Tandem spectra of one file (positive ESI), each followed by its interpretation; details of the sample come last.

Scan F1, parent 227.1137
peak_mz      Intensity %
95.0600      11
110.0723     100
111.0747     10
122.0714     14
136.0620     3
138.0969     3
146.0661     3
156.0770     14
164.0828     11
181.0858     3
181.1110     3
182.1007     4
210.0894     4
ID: [M+H]+, C9H14N4O3, NCCC(O)=NC(Cc1cnc[nH]1)C(=O)O, Carnosine [level 2] Stereochemistry is not determined. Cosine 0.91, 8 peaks. Observed at 205 s.
Assigned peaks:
  95.0600: C5H7N2+ (loss of C4H8N2O3)
  122.0714: C6H8N3+ (loss of C3H7NO3)
  156.0770: C6H10N3O2+ (loss of C3H5NO)

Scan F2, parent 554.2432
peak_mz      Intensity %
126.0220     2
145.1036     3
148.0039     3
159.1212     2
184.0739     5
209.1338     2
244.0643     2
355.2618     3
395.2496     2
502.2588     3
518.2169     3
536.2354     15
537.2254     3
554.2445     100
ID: C27H34FN7O3P+ fits the precursor and fragments; [M+H]+ of C27H33FN7O3P. Structure not assigned. Observed at 258 s.
Assigned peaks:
  518.2169: C27H31N6O3P+•
  554.2445: C27H34FN7O3P+ precursor

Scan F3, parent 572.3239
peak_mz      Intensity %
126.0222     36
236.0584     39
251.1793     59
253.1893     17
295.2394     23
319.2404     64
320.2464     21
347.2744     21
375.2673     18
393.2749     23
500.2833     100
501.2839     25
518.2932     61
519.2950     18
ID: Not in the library, but it fragments like a known compound (CC(CCC(O)C(C)C(=O)NCCS(=O)(=O)O)C1CCC2C3C(O)CC4CC(O)CCC4(C)C3CC(O)C12C) offset by -2.0157 = -H2. (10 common, 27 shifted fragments) Formula C29H49NO8S, [M+H]+. Suggests two fewer hydrogens (one more ring or double bond). Treat the relationship as a lead only. Observed at 265 s.
Assigned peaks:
  126.0222: C2H8NO3S+
  236.0584: C8H14NO5S+
  251.1793: C19H23+
  295.2394: C22H31+
  375.2673: C27H35O+ (loss of C2H15NO7S)
  393.2749: C27H37O2+ (loss of C2H13NO6S)
  500.2833: C29H42NO4S+ (loss of H8O4)
  518.2932: C29H44NO5S+ (loss of 3 H2O)

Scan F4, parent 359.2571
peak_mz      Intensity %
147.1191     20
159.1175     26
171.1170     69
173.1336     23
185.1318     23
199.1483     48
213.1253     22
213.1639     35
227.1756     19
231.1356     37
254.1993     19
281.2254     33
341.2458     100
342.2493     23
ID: [M+H-2H2O]+ of C23H38O5; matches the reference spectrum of CC(CC(=O)O)C1CCC2C3C(O)CC4CC(O)CCC4(C)C3CC(O)C12C. Observed at 277 s.
Assigned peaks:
  159.1175: C12H15+
  171.1170: C13H15+ (loss of C10H20O3)
  185.1318: C14H17+ (loss of C9H18O3)
  199.1483: C15H19+ (loss of C8H16O3)
  213.1253: C15H17O+ (loss of C8H18O2)
  213.1639: C16H21+ (loss of C7H14O3)
  231.1356: C15H19O2+ (loss of C8H16O)
  281.2254: C21H29+ (loss of C2H6O3)
  341.2458: C23H33O2+ (loss of H2O)

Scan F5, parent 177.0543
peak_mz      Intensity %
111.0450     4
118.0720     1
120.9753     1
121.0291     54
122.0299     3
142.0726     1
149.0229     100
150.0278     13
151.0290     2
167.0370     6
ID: Composition C10H9O3+; not identified further. Observed at 293 s.
Assigned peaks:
  121.0291: C7H5O2+ (loss of C3H4O)
  149.0229: C8H5O3+ (loss of C2H4)

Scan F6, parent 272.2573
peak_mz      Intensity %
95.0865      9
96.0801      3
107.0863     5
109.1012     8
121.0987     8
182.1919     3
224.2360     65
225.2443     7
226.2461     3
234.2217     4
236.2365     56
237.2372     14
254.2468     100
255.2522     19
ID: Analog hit: SPB 18:1;O2 | [M+H]+ | delta -28.0313 | -C2H4. (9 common, 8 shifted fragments) Ion C16H34NO2+, neutral C16H33NO2. The scaffold is a hypothesis. Observed at 297 s.
Assigned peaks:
  95.0865: C7H11+ (loss of C9H23NO2)
  96.0801: C6H10N+ (loss of C10H24O2)
  107.0863: C8H11+ (loss of C8H23NO2)
  109.1012: C8H13+ (loss of C8H21NO2)
  224.2360: C15H30N+ (loss of CH4O2)
  236.2365: C16H30N+ (loss of 2 H2O)
  254.2468: C16H32NO+ (loss of H2O)

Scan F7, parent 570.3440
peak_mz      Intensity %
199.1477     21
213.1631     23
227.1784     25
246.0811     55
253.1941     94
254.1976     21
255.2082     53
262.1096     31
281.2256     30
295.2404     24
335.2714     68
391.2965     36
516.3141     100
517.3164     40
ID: Likely formula C30H51NO7S ([M+H]+, ion C30H52NO7S+). Observed at 299 s.
Chance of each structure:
  CC(C=CC(C)C1CCC2C3C(O)CC4CC(O)CCC4(C)C3CC(O)C12C)C(C)C(=O)NCCS(=O)(=O)O as [M+H]+ (in silico) 0.10
  CC(CCC(C)(O)C(C)C(=O)NCCS(=O)(=O)O)C1CCC2C3C(O)CC4CC(O)CCC4(C)C3CC(O)C12C as [M+H-H2O]+ (in silico) 0.04
  other 0.86
Assigned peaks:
  199.1477: C15H19+
  213.1631: C16H21+
  227.1784: C17H23+
  253.1941: C19H25+
  255.2082: C19H27+
  262.1096: C11H20NO4S+
  281.2256: C21H29+
  295.2404: C22H31+
  391.2965: C28H39O+ (loss of C2H13NO6S)
  516.3141: C30H46NO4S+ (loss of 3 H2O)

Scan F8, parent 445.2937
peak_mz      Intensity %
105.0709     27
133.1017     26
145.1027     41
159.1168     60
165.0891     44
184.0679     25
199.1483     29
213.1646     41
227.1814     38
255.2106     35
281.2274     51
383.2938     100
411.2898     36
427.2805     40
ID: Composition C27H41O5+; not identified further. Observed at 303 s.
Assigned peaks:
  133.1017: C10H13+
  159.1168: C12H15+
  199.1483: C15H19+
  213.1646: C16H21+
  255.2106: C19H27+ (loss of C8H14O5)
  281.2274: C21H29+ (loss of C6H12O5)
  383.2938: C26H39O2+ (loss of CH2O3)
  427.2805: C27H39O4+ (loss of H2O)

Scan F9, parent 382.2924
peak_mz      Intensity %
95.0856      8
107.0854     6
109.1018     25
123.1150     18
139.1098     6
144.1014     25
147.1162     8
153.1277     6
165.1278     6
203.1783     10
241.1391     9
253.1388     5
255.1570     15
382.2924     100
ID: Composition C22H40NO4+; not identified further. Observed at 303 s.
Assigned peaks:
  95.0856: C7H11+
  107.0854: C8H11+
  109.1018: C8H13+
  144.1014: C7H14NO2+
  147.1162: C11H15+
  153.1277: C10H17O+
  165.1278: C11H17O+
  203.1783: C15H23+ (loss of C7H17NO4)
  255.1570: C14H23O4+ (loss of C8H17N)
  382.2924: C22H40NO4+ precursor

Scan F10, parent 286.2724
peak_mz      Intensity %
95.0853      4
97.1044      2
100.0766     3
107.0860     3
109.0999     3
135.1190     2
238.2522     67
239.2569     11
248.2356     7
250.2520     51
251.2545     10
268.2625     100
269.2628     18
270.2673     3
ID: Composition C17H36NO2+; not identified further. This ion alone may not settle the call. Observed at 311 s.
Assigned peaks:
  238.2522: C16H32N+ (loss of CH4O2)
  250.2520: C17H32N+ (loss of 2 H2O)
  268.2625: C17H34NO+ (loss of H2O)

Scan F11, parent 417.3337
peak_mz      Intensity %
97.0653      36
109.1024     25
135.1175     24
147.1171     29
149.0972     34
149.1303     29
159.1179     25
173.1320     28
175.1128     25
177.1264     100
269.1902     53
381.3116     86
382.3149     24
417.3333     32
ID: Composition C27H45O3+; not identified further. Observed at 321 s.
Chance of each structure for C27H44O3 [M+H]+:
  CC(C(O)CCC(C)(C)O)C1CCC2C3CC=C4CC(=O)CCC4(C)C3CCC12C 0.05
  7alpha,25-dihydroxy-4-cholesten-3-one, CC(CCCC(C)(C)O)C1CCC2C3C(O)CC4=CC(=O)CCC4(C)C3CCC12C 0.04
  7alpha,24-dihydroxycholest-4-en-3-one, CC(C)C(O)CCC(C)C1CCC2C3C(O)CC4=CC(=O)CCC4(C)C3CCC12C 0.04
  CC(C)CCCC(C)(O)C1CCC2C3CC(O)C4=CC(=O)CCC4(C)C3CCC21C 0.04
  other 0.83
Assigned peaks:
  97.0653: C6H9O+
  135.1175: C10H15+
  147.1171: C11H15+
  173.1320: C13H17+
  177.1264: C12H17O+
  381.3116: C27H41O+ (loss of 2 H2O)
  417.3333: C27H45O3+ precursor

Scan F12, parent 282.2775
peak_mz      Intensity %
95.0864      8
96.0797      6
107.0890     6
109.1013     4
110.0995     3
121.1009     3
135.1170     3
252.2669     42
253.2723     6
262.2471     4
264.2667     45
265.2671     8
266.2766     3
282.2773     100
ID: Composition C18H36NO+; not identified further. Observed at 324 s.
Assigned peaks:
  95.0864: C7H11+ (loss of C11H25NO)
  96.0797: C6H10N+ (loss of C12H26O)
  109.1013: C8H13+ (loss of C10H23NO)
  121.1009: C9H13+ (loss of C9H23NO)
  135.1170: C10H15+ (loss of C8H21NO)
  252.2669: C17H34N+ (loss of CH2O)
  264.2667: C18H34N+ (loss of H2O)
  282.2773: C18H36NO+ precursor

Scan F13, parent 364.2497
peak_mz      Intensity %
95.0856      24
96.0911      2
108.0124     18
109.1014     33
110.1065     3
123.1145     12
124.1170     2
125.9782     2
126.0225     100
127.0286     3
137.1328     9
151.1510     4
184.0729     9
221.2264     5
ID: Tentative: Tau-C16:0 (C18H37NO4S, [M+H]+), CCCCCCCCCCCCCCCC(=O)NCCS(=O)(=O)O, or a close isomer. Chain, branch and double-bond positions are not determined. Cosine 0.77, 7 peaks. Observed at 360 s.
Assigned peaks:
  95.0856: C7H11+
  109.1014: C8H13+
  126.0225: C2H8NO3S+

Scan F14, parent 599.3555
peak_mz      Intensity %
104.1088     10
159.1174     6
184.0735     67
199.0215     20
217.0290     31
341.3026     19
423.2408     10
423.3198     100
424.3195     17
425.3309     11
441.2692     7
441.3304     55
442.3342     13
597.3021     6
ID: Unassigned. Observed at 392 s.

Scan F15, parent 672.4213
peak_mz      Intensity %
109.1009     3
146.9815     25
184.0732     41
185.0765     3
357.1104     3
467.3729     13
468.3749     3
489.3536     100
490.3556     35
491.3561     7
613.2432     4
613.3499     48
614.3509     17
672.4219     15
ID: [M+Na]+ of PC 25:1;O, C33H64NO9P. Observed at 405 s.
Assigned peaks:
  146.9815: C2H5NaO4P+
  613.3499: C30H55NaO9P+ (loss of C3H9N)
  672.4219: C33H64NNaO9P+ precursor

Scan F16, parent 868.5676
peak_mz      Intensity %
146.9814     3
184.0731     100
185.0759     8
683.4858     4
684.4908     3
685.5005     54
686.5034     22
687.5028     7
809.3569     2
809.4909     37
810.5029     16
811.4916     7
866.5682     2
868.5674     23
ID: Best formula C45H84NO11P as [M+Na]+; not identified further. Observed at 449 s.
Assigned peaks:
  809.4909: C42H75NaO11P+ (loss of C3H9N)
  810.5029: C42H76NaO11P+•
  868.5674: C45H84NNaO11P+ precursor

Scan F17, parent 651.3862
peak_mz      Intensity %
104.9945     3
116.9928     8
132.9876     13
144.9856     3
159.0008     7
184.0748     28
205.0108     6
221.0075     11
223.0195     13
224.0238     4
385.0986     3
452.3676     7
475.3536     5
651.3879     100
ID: No confident match or formula. Observed at 489 s.

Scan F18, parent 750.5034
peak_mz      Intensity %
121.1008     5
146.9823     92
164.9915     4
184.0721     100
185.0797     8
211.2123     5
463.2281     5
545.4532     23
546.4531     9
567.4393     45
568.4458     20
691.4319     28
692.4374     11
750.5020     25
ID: Composition C40H74NNaO8P+; not identified further. Observed at 507 s.
Assigned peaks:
  121.1008: C9H13+
  146.9823: C2H5NaO4P+
  164.9915: C2H7NaO5P+
  185.0797: C9H13O4+
  546.4531: C34H60NO4+
  691.4319: C37H65NaO8P+ (loss of C3H9N)
  750.5020: C40H74NNaO8P+ precursor

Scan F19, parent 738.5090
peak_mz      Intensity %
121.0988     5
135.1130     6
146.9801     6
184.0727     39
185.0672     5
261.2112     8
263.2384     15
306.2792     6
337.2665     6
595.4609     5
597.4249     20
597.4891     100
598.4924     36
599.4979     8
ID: Composition C41H73NO8P+; not identified further. Class: Glycerophospholipids. Observed at 508 s.
Assigned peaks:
  306.2792: C20H36NO+
  597.4249: C34H62O6P+ (loss of C7H11NO2)
  597.4891: C39H65O4+ (loss of C2H8NO4P)

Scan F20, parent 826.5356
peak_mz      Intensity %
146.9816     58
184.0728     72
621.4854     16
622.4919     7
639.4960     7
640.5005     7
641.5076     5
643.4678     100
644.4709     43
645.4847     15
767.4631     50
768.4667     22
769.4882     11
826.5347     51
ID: Likely formula C46H78NO8P ([M+Na]+, ion C46H78NNaO8P+). Observed at 511 s.
Assigned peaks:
  146.9816: C2H5NaO4P+
  767.4631: C43H69NaO8P+ (loss of C3H9N)
  826.5347: C46H78NNaO8P+ precursor

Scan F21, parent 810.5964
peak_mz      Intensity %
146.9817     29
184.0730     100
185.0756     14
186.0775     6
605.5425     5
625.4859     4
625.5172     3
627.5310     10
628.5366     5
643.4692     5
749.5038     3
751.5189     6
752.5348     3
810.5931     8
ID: Likely formula C46H84NO8P ([M+H]+, ion C46H85NO8P+). Observed at 511 s.
Assigned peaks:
  627.5310: C41H71O4+ (loss of C5H14NO4P)
  643.4692: C36H68O7P+ (loss of C10H17NO)
  810.5931: C46H85NO8P+ precursor

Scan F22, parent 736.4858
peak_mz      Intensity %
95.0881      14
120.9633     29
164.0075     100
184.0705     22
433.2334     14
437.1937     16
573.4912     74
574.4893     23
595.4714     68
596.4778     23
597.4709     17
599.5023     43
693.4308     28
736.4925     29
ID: Composition C39H72NNaO8P+; not identified further. Observed at 537 s.
Assigned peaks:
  164.0075: C2H8NNaO4P+
  437.1937: C20H33NNaO6P+•
  693.4308: C36H65NNaO8P+•
  736.4925: C39H72NNaO8P+ precursor

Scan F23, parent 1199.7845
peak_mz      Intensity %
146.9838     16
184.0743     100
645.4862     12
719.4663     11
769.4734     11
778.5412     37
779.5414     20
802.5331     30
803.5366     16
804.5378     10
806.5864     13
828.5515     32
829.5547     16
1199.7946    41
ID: No confident match or formula. Observed at 569 s.

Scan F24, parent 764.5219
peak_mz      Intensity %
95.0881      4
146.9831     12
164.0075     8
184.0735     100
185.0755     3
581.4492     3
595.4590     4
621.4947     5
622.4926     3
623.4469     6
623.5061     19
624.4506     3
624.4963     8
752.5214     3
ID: Composition C43H75NO8P+; not identified further. Observed at 577 s.
Assigned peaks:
  146.9831: C4H4O4P+
  623.5061: C41H67O4+ (loss of C2H8NO4P)

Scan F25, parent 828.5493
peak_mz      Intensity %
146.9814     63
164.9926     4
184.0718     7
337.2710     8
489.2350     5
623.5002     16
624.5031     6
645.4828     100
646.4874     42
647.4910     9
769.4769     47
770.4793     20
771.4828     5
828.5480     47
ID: Composition C46H80NNaO8P+; not identified further. Observed at 577 s.
Assigned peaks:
  146.9814: C2H5NaO4P+
  489.2350: C25H39NaO6P+
  769.4769: C43H71NaO8P+ (loss of C3H9N)
  828.5480: C46H80NNaO8P+ precursor

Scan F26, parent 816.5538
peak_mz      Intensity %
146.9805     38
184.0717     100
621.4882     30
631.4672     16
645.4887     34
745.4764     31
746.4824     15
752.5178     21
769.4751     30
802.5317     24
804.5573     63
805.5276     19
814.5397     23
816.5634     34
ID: Composition C45H80NNaO8P+; not identified further. This ion alone may not settle the call. Observed at 584 s.
Assigned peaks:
  146.9805: C2H5NaO4P+
  745.4764: C41H71NaO8P+ (loss of C4H9N)
  802.5317: C44H78NNaO8P+ (loss of CH2)

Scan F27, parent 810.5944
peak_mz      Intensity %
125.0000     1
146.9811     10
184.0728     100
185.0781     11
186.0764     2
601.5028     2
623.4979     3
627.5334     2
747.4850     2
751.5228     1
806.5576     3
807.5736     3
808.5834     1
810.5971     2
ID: Likely formula C46H84NO8P ([M+H]+, ion C46H85NO8P+). Observed at 593 s.

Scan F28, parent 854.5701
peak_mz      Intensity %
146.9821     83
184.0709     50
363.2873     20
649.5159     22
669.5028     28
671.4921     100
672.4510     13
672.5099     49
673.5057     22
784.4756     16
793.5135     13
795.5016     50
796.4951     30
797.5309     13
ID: Likely formula C48H82NO8P ([M+Na]+, ion C48H82NNaO8P+). Class: Glycerophospholipids. Observed at 594 s.
Assigned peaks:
  146.9821: C2H5NaO4P+
  793.5135: C46H75NaO7P+ (loss of C2H7NO)
  796.4951: C45H74NaO8P+•

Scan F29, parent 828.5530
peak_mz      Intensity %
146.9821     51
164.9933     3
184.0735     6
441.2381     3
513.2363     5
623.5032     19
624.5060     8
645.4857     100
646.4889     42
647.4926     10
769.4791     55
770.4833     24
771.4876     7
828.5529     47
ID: Composition C46H80NNaO8P+; not identified further. Class: Glycerophospholipids. Observed at 640 s.
Assigned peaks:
  146.9821: C2H5NaO4P+
  513.2363: C27H39NaO6P+
  769.4791: C43H71NaO8P+ (loss of C3H9N)
  828.5529: C46H80NNaO8P+ precursor

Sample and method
Source given for the study: animalia
MS platform: maXis
Preparation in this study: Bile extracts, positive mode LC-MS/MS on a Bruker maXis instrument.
Material: bile
Method: positive mode LC-MS/MS, maXis
Dataset: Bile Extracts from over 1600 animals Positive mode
